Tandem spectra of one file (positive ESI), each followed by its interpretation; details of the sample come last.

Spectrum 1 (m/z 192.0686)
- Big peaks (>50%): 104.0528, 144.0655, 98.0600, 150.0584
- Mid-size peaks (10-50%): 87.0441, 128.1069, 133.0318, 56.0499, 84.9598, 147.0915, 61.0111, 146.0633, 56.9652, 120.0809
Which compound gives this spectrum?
[M+H]+ of C7H13NO3S. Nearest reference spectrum N-acetyl-dl-methionine, CSCCC(N=C(C)O)C(=O)O; the fit is partial, so an isomer is as likely. The isomer CCCC(=O)NC(CS)C(=O)O fits about as well. Belongs to Organic acids and derivatives > Carboxylic acids and derivatives. Retention 56 s.
Peaks: 150.0584 = C5H12NO2S+ (C2H2O lost) | 146.0633 = C6H12NOS+ (CH2O2 lost) | 144.0655 = C6H10NO3+ (CH4S lost) | 133.0318 = C5H9O2S+ (C2H5NO lost) | 104.0528 = C4H10NS+ (C3H4O3 lost) | 98.0600 = C5H8NO+ (C2H6O2S lost) | 61.0111 = C2H5S+ (C5H9NO3 lost) | 56.0499 = C3H6N+ (C4H8O3S lost)

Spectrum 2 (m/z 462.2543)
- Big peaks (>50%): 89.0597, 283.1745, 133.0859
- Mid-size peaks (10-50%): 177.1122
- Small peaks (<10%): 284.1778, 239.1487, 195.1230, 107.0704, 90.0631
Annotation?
Ion C18H40NO12+, likely [M+NH4]+ of C18H36O12; structure open. Likely class: Organooxygen compounds. Retention 59 s.
Peaks: 283.1745 = C12H27O7+ (C6H13NO5 lost) | 239.1487 = C10H23O6+ | 177.1122 = C8H17O4+ | 89.0597 = C4H9O2+
Candidates for C18H36O12 [M+NH4]+, with the chance of each: OCCOCCOCCOCCOCCOCCOC1OC(CO)C(O)C(O)C1O (in silico): 20% | not listed: 80%

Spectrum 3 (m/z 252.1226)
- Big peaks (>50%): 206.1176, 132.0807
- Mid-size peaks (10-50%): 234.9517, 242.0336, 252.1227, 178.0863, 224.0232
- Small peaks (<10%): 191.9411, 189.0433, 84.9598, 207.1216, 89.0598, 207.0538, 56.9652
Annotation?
Ion C13H18NO4+, likely [M+H]+ of C13H17NO4; structure open. Likely class: Carboxylic acids and derivatives. Retention 107 s.
Peaks: 252.1227 = C13H18NO4+ precursor | 206.1176 = C12H16NO2+ (CH2O2 lost) | 178.0863 = C10H12NO2+ (C3H6O2 lost) | 132.0807 = C9H10N+ (C4H8O4 lost) | 89.0598 = C4H9O2+ (C9H9NO2 lost)

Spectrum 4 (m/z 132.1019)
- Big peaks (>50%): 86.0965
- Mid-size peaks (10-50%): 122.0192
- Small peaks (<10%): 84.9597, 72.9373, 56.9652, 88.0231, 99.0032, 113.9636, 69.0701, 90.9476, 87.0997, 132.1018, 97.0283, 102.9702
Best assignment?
Ion C6H14NO2+, likely [M+H]+ of C6H13NO2; structure open. Likely class: Carboxylic acids and derivatives. Retention 115 s.
Peaks: 132.1018 = C6H14NO2+ precursor | 86.0965 = C5H12N+ (CH2O2 lost) | 69.0701 = C5H9+ (CH5NO2 lost)
Candidates for C6H13NO2 [M+H]+, with the chance of each: Leucine, CC(C)CC(N)C(=O)O: 49% | Isoleucine, CCC(C)C(N)C(=O)O: 8% | Norleucine, CCCCC(N)C(=O)O: 3% | not listed: 40%

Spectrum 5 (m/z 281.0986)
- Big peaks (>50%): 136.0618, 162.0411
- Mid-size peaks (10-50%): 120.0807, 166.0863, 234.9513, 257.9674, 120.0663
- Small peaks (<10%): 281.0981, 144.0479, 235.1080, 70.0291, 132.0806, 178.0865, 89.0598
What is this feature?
Ion C10H13N6O4+, likely [M+H]+ of C10H12N6O4; structure open. Retention 55 s.
Peaks: 281.0981 = C10H13N6O4+ precursor | 162.0411 = C6H4N5O+ (C4H9NO3 lost) | 136.0618 = C5H6N5+ (C5H7NO4 lost) | 120.0663 = C4H10NO3+ (C6H3N5O lost) | 89.0598 = C4H9O2+ (C6H4N6O2 lost) | 70.0291 = C3H4NO+
Candidates for C10H12N6O4 [M+H]+, with the chance of each: 3-hydroxy-2-(7H-purin-6-ylcarbamoylamino)butanoic acid, CC(O)C(NC(=O)Nc1ncnc2nc[nH]c12)C(=O)O: 47% | not listed: 53%

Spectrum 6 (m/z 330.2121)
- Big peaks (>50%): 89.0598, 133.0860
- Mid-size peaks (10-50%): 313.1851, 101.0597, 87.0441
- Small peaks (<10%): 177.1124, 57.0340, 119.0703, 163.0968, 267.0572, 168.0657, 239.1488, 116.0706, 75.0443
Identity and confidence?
Ion C13H32NO8+, likely [M+NH4]+ of C13H28O8; structure open. Likely class: Glycerolipids. Retention 74 s.
Peaks: 313.1851 = C13H29O8+ (NH3 lost) | 239.1488 = C10H23O6+ (C3H9NO2 lost) | 177.1124 = C8H17O4+ (C5H15NO4 lost) | 168.0657 = C8H10NO3+ (C5H22O5 lost) | 163.0968 = C7H15O4+ (C6H17NO4 lost) | 119.0703 = C5H11O3+ | 101.0597 = C5H9O2+ | 89.0598 = C4H9O2+ | 87.0441 = C4H7O2+ | 75.0443 = C3H7O2+ | 57.0340 = C3H5O+
Candidates for C13H28O8 [M+NH4]+, with the chance of each: OCCOCCOCCOCC(O)COCCOCCO (in silico): 7% | OCCOCCOCCOCCOCC(O)COCCO (in silico): 4% | pentaerythritol ethoxylate (3/4 EO/OH), OCCOCC(COCCO)(COCCO)COCCO: 3% | not listed: 86%

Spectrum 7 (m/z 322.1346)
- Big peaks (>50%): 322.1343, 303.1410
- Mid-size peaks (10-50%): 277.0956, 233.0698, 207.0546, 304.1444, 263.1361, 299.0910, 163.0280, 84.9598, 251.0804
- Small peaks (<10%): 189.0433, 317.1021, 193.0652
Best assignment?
No confident match or formula. Retention 87 s.

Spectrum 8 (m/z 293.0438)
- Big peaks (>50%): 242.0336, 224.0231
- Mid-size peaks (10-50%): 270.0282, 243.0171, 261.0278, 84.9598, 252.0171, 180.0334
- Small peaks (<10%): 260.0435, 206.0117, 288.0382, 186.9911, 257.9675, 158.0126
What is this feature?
No confident match or formula. Retention 112 s.

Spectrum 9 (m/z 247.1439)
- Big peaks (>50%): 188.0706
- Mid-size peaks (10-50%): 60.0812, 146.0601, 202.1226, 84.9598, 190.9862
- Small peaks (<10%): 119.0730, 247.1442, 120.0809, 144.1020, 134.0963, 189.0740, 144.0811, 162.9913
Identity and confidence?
C14H18N2O2, [M+H]+: Hypaphorine or an isomer (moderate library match). O=C([O-])C(Cc1c[nH]c2ccccc12)[N+](C)(C)C. Belongs to Organic acids and derivatives / Carboxylic acids and derivatives. Retention 74 s.
Peaks: 247.1442 = C14H19N2O2+ precursor | 188.0706 = C11H10NO2+ (C3H9N lost) | 146.0601 = C9H8NO+ (C5H11NO lost) | 144.0811 = C10H10N+ (C4H9NO2 lost) | 60.0812 = C3H10N+ (C11H9NO2 lost)

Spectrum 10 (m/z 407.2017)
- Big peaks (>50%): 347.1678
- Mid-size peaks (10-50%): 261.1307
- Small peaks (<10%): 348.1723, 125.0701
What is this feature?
Not annotated. Retention 118 s.

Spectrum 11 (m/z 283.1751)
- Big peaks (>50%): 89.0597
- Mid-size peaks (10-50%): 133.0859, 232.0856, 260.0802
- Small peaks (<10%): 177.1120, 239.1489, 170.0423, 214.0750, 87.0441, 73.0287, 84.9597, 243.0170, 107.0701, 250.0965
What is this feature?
Level 3: C12H26O7 | [M+H]+ | Hexaethylene glycol or isomer | OCCOCCOCCOCCOCCOCCO. Class: Organooxygen compounds. Retention 111 s.
Peaks: 239.1489 = C10H23O6+ (C2H4O lost) | 177.1120 = C8H17O4+ (C4H10O3 lost) | 89.0597 = C4H9O2+ (C8H18O5 lost) | 87.0441 = C4H7O2+ (C8H20O5 lost)

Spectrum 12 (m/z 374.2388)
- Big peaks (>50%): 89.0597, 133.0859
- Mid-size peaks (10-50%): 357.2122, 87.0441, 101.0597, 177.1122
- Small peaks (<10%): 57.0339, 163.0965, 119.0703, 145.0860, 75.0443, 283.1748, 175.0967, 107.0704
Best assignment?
Ion C15H36NO9+, likely [M+NH4]+ of C15H32O9; structure open. Likely class: Glycerolipids. Retention 121 s.
Peaks: 357.2122 = C15H33O9+ (NH3 lost) | 283.1748 = C12H27O7+ (C3H9NO2 lost) | 177.1122 = C8H17O4+ (C7H19NO5 lost) | 163.0965 = C7H15O4+ | 145.0860 = C7H13O3+ | 119.0703 = C5H11O3+ | 101.0597 = C5H9O2+ | 89.0597 = C4H9O2+ | 87.0441 = C4H7O2+ | 75.0443 = C3H7O2+ | 57.0339 = C3H5O+
Candidates for C15H32O9 [M+NH4]+, with the chance of each: 1,3-bis[2-[2-(2-hydroxyethoxy)ethoxy]ethoxy]propan-2-ol, OCCOCCOCCOCC(O)COCCOCCOCCO: 32% | OCCOCCOCC(COCCOCCO)OCCOCCO: 7% | OCCOCCOCCOCCOCCOCCOCC(O)CO: 4% | not listed: 57%

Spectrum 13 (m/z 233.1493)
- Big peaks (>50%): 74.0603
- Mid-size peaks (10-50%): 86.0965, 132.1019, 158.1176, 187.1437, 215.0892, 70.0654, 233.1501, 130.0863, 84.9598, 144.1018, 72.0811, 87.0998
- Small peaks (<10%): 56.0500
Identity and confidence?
Ion C10H21N2O4+, likely [M+H]+ of C10H20N2O4; structure open. Likely class: Carboxylic acids and derivatives. Retention 38 s.
Peaks: 233.1501 = C10H21N2O4+ precursor | 187.1437 = C9H19N2O2+ (CH2O2 lost) | 158.1176 = C8H16NO2+ (C2H5NO2 lost) | 144.1018 = C7H14NO2+ (C3H7NO2 lost) | 132.1019 = C6H14NO2+ (C4H7NO2 lost) | 130.0863 = C6H12NO2+ (C4H9NO2 lost) | 86.0965 = C5H12N+ (C5H9NO4 lost) | 74.0603 = C3H8NO+ (C7H13NO3 lost) | 72.0811 = C4H10N+ (C6H11NO4 lost) | 70.0654 = C4H8N+ (C6H13NO4 lost) | 56.0500 = C3H6N+ (C7H15NO4 lost)
Candidates for C10H20N2O4 [M+H]+, with the chance of each: Threonylleucine, CC(C)CC(NC(=O)C(N)C(C)O)C(=O)O: 5% | Thr-Ile, CCC(C)C(NC(=O)C(N)C(C)O)C(=O)O: 5% | not listed: 90%

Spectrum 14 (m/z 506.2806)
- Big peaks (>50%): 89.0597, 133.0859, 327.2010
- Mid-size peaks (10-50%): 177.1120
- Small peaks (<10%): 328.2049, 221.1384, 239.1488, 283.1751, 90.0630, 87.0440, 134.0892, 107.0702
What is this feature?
Ion C20H44NO13+, likely [M+NH4]+ of C20H40O13; structure open. Likely class: Organooxygen compounds. Retention 116 s.
Peaks: 327.2010 = C14H31O8+ (C6H13NO5 lost) | 177.1120 = C8H17O4+ | 89.0597 = C4H9O2+
Candidates for C20H40O13 [M+NH4]+, with the chance of each: OCCOCCOCCOCCOCCOCCOCCOC1OC(CO)C(O)C(O)C1O (in silico): 20% | not listed: 80%

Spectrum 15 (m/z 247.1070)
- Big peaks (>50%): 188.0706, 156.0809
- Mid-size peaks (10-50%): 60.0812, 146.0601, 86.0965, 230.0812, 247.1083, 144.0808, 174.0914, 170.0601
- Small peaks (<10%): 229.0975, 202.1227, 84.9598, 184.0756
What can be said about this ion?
Ion C13H15N2O3+, likely [M+H]+ of C13H14N2O3; structure open. Retention 81 s.
Peaks: 247.1083 = C13H15N2O3+ precursor | 230.0812 = C13H12NO3+ (NH3 lost) | 229.0975 = C13H13N2O2+ (H2O lost) | 188.0706 = C11H10NO2+ (C2H5NO lost) | 184.0756 = C12H10NO+ (CH5NO2 lost) | 174.0914 = C11H12NO+ (C2H3NO2 lost) | 170.0601 = C11H8NO+ (C2H7NO2 lost) | 156.0809 = C11H10N+ (C2H5NO3 lost) | 146.0601 = C9H8NO+ (C4H7NO2 lost) | 144.0808 = C10H10N+ (C3H5NO3 lost) | 60.0812 = C3H10N+ (C10H5NO3 lost)

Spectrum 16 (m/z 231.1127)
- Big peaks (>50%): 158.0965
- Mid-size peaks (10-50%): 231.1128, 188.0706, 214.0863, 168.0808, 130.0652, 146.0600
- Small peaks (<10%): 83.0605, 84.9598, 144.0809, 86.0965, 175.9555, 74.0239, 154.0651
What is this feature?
[M+H]+ of C13H14N2O2. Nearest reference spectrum Tetrahydroharman-3-carboxylic acid, c12[nH]c3ccccc3c1CC(C(=O)O)NC2C; the fit is partial, so an isomer is as likely. Belongs to Alkaloids and derivatives / Harmala alkaloids. Retention 105 s.
Peaks: 231.1128 = C13H15N2O2+ precursor | 214.0863 = C13H12NO2+ (NH3 lost) | 188.0706 = C11H10NO2+ (C2H5N lost) | 168.0808 = C12H10N+ (CH5NO2 lost) | 158.0965 = C11H12N+ (C2H3NO2 lost) | 154.0651 = C11H8N+ (C2H7NO2 lost) | 146.0600 = C9H8NO+ (C4H7NO lost) | 144.0809 = C10H10N+ (C3H5NO2 lost) | 130.0652 = C9H8N+ (C4H7NO2 lost) | 74.0239 = C2H4NO2+ (C11H11N lost)

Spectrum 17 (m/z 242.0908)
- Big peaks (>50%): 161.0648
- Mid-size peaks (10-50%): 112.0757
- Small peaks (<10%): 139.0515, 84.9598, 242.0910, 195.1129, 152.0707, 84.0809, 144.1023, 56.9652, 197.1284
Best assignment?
Unassigned. Retention 70 s.

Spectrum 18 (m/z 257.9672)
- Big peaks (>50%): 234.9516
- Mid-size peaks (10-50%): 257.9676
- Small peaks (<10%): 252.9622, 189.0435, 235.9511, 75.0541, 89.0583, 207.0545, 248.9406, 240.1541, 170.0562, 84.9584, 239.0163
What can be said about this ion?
Unknown. Retention 41 s.

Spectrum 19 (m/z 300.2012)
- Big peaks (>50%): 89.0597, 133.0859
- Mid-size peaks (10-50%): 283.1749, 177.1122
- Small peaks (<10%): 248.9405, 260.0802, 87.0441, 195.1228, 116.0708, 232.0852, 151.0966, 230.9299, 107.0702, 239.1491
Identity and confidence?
Best structure, with high confidence: Hexaethylene glycol, OCCOCCOCCOCCOCCOCCO (C12H26O7, [M+NH4]+). Likely class: Organooxygen compounds. Retention 114 s.
Peaks: 283.1749 = C12H27O7+ (NH3 lost) | 89.0597 = C4H9O2+ (piece *CCOCCO) | 87.0441 = C4H7O2+
Candidates for C12H26O7 [M+NH4]+, with the chance of each: Hexaethylene glycol, OCCOCCOCCOCCOCCOCCO: 93% | not listed: 7%

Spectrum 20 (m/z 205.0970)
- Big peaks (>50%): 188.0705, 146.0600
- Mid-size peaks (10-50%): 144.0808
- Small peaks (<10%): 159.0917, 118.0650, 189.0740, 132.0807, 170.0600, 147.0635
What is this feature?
Putatively Tryptophan (C11H12N2O2, [M+H]+): c1ccc2c(CC(N)C(=O)O)c[nH]c2c1 The spectrum does not separate it from O=C(O)CNCc1c[nH]c2ccccc12. Belongs to Organoheterocyclic compounds / Indoles and derivatives. Retention 49 s.
Peaks: 188.0705 = C11H10NO2+ (NH3 lost) | 170.0600 = C11H8NO+ (H2O + NH3 lost) | 159.0917 = C10H11N2+ (CH2O2 lost) | 146.0600 = C9H8NO+ (C2H5NO lost) | 144.0808 = C10H10N+ (CH3NO2 lost) | 132.0807 = C9H10N+ (C2H3NO2 lost) | 118.0650 = C8H8N+ (C3H5NO2 lost)

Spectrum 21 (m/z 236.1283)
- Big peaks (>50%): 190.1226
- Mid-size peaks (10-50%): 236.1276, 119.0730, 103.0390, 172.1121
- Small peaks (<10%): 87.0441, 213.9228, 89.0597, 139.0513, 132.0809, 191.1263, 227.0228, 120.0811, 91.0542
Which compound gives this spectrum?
Ion C13H18NO3+, likely [M+H]+ of C13H17NO3; structure open. Likely class: Carboxylic acids and derivatives. Retention 52 s.
Peaks: 236.1276 = C13H18NO3+ precursor | 190.1226 = C12H16NO+ (CH2O2 lost) | 172.1121 = C12H14N+ (CH2O2 + H2O lost) | 132.0809 = C9H10N+ (C4H8O3 lost) | 120.0811 = C8H10N+ (C5H8O3 lost) | 119.0730 = C8H9N+• | 103.0390 = C4H7O3+ (C9H11N lost) | 87.0441 = C4H7O2+ (C9H11NO lost)
Candidates for C13H17NO3 [M+H]+, with the chance of each: CC(=O)C(C)NC(Cc1ccccc1)C(=O)O (in silico): 19% | not listed: 81%

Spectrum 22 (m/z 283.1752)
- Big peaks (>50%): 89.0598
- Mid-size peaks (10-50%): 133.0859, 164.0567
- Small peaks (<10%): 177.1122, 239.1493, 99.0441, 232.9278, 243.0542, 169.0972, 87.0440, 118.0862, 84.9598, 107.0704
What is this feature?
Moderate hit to Hexaethylene glycol, OCCOCCOCCOCCOCCOCCO; C12H26O7 as [M+H]+. The formula is firmer than the structure. (Organic oxygen compounds / Organooxygen compounds). Retention 81 s.
Peaks: 239.1493 = C10H23O6+ (C2H4O lost) | 177.1122 = C8H17O4+ (C4H10O3 lost) | 89.0598 = C4H9O2+ (C8H18O5 lost) | 87.0440 = C4H7O2+ (C8H20O5 lost)

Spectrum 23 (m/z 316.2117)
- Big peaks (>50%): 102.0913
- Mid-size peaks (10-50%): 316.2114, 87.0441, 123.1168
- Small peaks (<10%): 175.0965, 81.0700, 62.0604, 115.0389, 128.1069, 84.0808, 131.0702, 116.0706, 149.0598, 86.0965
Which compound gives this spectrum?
Ion C16H30NO5+, likely [M+H]+ of C16H29NO5; structure open. Likely class: Fatty Acyls. Retention 120 s.
Peaks: 316.2114 = C16H30NO5+ precursor | 175.0965 = C8H15O4+ (C8H15NO lost) | 123.1168 = C9H15+ (C7H15NO5 lost) | 115.0389 = C5H7O3+ | 102.0913 = C5H12NO+ | 87.0441 = C4H7O2+ | 81.0700 = C6H9+ | 62.0604 = C2H8NO+
Candidates for C16H29NO5 [M+H]+, with the chance of each: COC(=O)CCC(=O)OCCN1C(C)(C)CC(O)CC1(C)C: 10% | CC1(C)CC(OC(=O)CCCC(=O)O)CC(C)(C)N1CCO (in silico): 4% | COC(=O)CCC(=O)OC1CC(C)(C)N(CCO)C(C)(C)C1 (in silico): 4% | not listed: 82%

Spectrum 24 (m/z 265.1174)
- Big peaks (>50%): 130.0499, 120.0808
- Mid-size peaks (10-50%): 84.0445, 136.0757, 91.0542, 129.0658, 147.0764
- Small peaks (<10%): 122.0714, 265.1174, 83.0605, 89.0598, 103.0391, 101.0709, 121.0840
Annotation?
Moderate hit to Phenylacetylglutamine, NC(=O)CCC(NC(=O)Cc1ccccc1)C(=O)O; C13H16N2O4 as [M+H]+. The formula is firmer than the structure. Belongs to Organic acids and derivatives > Carboxylic acids and derivatives. Retention 102 s.
Peaks: 265.1174 = C13H17N2O4+ precursor | 147.0764 = C5H11N2O3+ (C8H6O lost) | 136.0757 = C8H10NO+ (C5H7NO3 lost) | 130.0499 = C5H8NO3+ (C8H9NO lost) | 129.0658 = C5H9N2O2+ (C8H8O2 lost) | 101.0709 = C4H9N2O+ (C9H8O3 lost) | 91.0542 = C7H7+ (C6H10N2O4 lost) | 84.0445 = C4H6NO+ (C9H11NO3 lost) | 83.0605 = C4H7N2+ (C9H10O4 lost)

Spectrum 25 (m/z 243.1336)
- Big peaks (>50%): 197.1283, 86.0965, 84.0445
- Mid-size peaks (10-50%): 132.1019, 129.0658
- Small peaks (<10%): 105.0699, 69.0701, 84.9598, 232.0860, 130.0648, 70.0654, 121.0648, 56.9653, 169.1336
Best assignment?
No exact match. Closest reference: Pyroglutamylvaline, CC(C)C(NC(=O)C1CCC(=O)N1)C(=O)O ([M+H]+ 229.1183), shifted by +14.0157 (+CH2). That gives C11H18N2O4 ([M+H]+). Most simply one more CH2 (methylated form or homolog), position undetermined. The scaffold is a hypothesis. Retention 117 s.
Peaks: 197.1283 = C10H17N2O2+ (CH2O2 lost) | 169.1336 = C9H17N2O+ (C2H2O3 lost) | 132.1019 = C6H14NO2+ (C5H5NO2 lost) | 129.0658 = C5H9N2O2+ (C6H10O2 lost) | 86.0965 = C5H12N+ (C6H7NO4 lost) | 84.0445 = C4H6NO+ (C7H13NO3 lost) | 70.0654 = C4H8N+ (C7H11NO4 lost) | 69.0701 = C5H9+ (C6H10N2O4 lost)

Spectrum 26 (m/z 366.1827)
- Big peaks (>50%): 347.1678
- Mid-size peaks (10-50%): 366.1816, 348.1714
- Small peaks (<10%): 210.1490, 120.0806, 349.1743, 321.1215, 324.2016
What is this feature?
Not annotated. Retention 123 s.

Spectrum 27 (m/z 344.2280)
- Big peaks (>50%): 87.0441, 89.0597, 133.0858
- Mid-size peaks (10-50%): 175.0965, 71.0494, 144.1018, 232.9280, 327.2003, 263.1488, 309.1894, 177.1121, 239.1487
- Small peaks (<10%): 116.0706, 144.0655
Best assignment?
Composition C14H34NO8+; not identified further. Likely class: Organooxygen compounds. Retention 109 s.
Peaks: 327.2003 = C14H31O8+ (NH3 lost) | 309.1894 = C14H29O7+ (H2O + NH3 lost) | 263.1488 = C12H23O6+ (C2H11NO2 lost) | 239.1487 = C10H23O6+ (C4H11NO2 lost) | 177.1121 = C8H17O4+ (C6H17NO4 lost) | 175.0965 = C8H15O4+ (C6H19NO4 lost) | 89.0597 = C4H9O2+ | 87.0441 = C4H7O2+ | 71.0494 = C4H7O+

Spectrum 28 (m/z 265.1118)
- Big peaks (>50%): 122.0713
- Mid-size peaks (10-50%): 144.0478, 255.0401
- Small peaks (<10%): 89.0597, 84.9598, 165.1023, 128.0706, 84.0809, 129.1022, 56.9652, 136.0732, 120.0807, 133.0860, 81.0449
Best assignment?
Composition C12H17N4OS+; not identified further. Likely class: Diazines. Retention 54 s.
Peaks: 165.1023 = C9H13N2O+ (C3H4N2S lost) | 144.0478 = C6H10NOS+ (C6H7N3 lost) | 129.1022 = C6H13N2O+ (C6H4N2S lost) | 122.0713 = C6H8N3+ (C6H9NOS lost) | 84.0809 = C5H10N+ (C7H7N3OS lost)

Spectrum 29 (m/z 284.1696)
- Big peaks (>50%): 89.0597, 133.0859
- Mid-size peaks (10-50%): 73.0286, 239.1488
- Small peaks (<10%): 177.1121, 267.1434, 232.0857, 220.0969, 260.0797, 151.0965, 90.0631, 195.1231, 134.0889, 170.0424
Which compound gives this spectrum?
Ion C11H26NO7+, likely [M+NH4]+ of C11H22O7; structure open. Likely class: Carboxylic acids and derivatives. Retention 116 s.
Peaks: 267.1434 = C11H23O7+ (NH3 lost) | 239.1488 = C10H23O6+ (CH3NO lost) | 177.1121 = C8H17O4+ (C3H9NO3 lost) | 89.0597 = C4H9O2+ (C7H17NO5 lost) | 73.0286 = C3H5O2+
Candidates for C11H22O7 [M+NH4]+, with the chance of each: O=COCCOCCOCCOCCOCCO (in silico): 21% | not listed: 79%

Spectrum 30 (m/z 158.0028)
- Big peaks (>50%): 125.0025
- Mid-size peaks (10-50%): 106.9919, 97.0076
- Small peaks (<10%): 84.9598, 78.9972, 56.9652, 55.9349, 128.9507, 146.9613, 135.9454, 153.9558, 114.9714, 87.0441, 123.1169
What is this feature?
No annotation. Retention 103 s.

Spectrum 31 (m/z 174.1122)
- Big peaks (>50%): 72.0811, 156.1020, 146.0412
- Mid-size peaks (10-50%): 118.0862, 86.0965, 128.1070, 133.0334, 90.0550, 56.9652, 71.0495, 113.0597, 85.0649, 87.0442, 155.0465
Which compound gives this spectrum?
Ion C8H16NO3+, likely [M+H]+ of C8H15NO3; structure open. Likely class: Carboxylic acids and derivatives. Retention 102 s.
Peaks: 156.1020 = C8H14NO2+ (H2O lost) | 128.1070 = C7H14NO+ (CH2O2 lost) | 118.0862 = C5H12NO2+ (C3H4O lost) | 113.0597 = C6H9O2+ (C2H7NO lost) | 90.0550 = C3H8NO2+ (C5H8O lost) | 87.0442 = C4H7O2+ (C4H9NO lost) | 86.0965 = C5H12N+ (C3H4O3 lost) | 85.0649 = C5H9O+ (C3H7NO2 lost) | 72.0811 = C4H10N+ (C4H6O3 lost) | 71.0495 = C4H7O+ (C4H9NO2 lost)
Candidates for C8H15NO3 [M+H]+, with the chance of each: 2-(propanoylamino)pentanoic acid, CCCC(NC(=O)CC)C(=O)O: 20% | 3-methyl-2-(propanoylamino)butanoic acid, CCC(=O)NC(C(=O)O)C(C)C: 5% | not listed: 75%

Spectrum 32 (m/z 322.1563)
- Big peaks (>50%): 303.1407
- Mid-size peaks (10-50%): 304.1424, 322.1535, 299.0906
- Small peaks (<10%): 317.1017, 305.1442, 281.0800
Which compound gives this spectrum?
No confident match or formula. Retention 108 s.

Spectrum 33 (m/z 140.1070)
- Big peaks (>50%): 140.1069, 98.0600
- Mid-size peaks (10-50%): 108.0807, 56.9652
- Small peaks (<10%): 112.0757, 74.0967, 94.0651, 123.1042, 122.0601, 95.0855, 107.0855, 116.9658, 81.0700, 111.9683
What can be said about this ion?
Composition C8H14NO+; not identified further. Retention 68 s.
Peaks: 140.1069 = C8H14NO+ precursor | 112.0757 = C6H10NO+ (C2H4 lost) | 108.0807 = C7H10N+ (CH4O lost) | 98.0600 = C5H8NO+ (C3H6 lost) | 95.0855 = C7H11+ (CH3NO lost) | 94.0651 = C6H8N+ (C2H6O lost) | 81.0700 = C6H9+ (C2H5NO lost) | 74.0967 = C4H12N+ (C4H2O lost)

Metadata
Organism: Homo sapiens
MS platform: Q Exactive
Study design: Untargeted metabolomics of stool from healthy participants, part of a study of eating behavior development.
Method: C18 RP-UHPLC, Q Exactive, positive mode
Extract: ethanol-water (9:1)
Material: stool
Clinical group: healthy
Study: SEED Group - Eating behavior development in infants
Keywords: Metabolomics
Accession: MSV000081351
